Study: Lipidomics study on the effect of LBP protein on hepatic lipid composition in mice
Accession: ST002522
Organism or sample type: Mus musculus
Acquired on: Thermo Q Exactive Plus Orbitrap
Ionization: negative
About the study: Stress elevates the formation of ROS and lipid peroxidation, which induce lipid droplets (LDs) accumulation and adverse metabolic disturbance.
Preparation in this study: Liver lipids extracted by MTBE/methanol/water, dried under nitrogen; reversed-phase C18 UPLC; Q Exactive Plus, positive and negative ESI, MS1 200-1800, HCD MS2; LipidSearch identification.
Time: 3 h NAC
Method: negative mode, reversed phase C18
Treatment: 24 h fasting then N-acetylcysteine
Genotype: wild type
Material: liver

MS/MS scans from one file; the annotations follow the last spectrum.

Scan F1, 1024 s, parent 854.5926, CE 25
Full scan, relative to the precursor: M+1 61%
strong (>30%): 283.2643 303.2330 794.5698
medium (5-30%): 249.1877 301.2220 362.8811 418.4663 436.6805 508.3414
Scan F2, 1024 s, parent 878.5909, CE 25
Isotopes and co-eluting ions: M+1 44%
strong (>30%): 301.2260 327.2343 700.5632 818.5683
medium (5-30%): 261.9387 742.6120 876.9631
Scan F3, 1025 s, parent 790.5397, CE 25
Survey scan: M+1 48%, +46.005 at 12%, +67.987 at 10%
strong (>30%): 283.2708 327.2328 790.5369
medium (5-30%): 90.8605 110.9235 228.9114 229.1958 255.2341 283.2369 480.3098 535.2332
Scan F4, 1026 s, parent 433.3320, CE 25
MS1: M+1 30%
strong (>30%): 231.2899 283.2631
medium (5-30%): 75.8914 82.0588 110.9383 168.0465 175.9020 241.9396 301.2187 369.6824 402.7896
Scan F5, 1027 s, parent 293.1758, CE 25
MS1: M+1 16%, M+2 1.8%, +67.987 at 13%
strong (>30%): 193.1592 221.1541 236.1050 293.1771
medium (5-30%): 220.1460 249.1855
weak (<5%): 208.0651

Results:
F1 (854.5926): Head-group and chain ions give phosphatidylcholine: PC 18:0_20:4, C46H84NO8P, [M+HCOO]-.
Peak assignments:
- 794.5698: C45H81NO8P- loss of C2H4O2
- 508.3414: C25H51NO7P-
- 303.2330: C20H31O2-
- 283.2643: C18H35O2-
F2 (878.5909): Ion C49H85NO10P-, likely [M+HCOO]- of C48H84NO8P; structure open. Likely class: Glycerophospholipids. (p = 0.92).
Peak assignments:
- 818.5683: C47H81NO8P- loss of C2H4O2
- 700.5632: C40H79NO6P-
F3 (790.5397): Ion C45H77NO8P-, likely [M-H]- of C45H78NO8P; structure open. Likely class: Glycerophospholipids. (p = 0.96).
Peak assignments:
- 790.5369: C45H77NO8P- precursor
- 480.3098: C23H47NO7P-
- 327.2328: C22H31O2-
- 229.1958: C17H25-
F4 (433.3320): Unassigned.
F5 (293.1758): Level 4: C17H25O4-.
Peak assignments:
- 293.1771: C17H25O4- precursor
- 249.1855: C16H25O2- loss of CO2
- 236.1050: C13H16O4-•
- 221.1541: C14H21O2- loss of C3H4O2
- 220.1460: C14H20O2-•
- 193.1592: C13H21O-
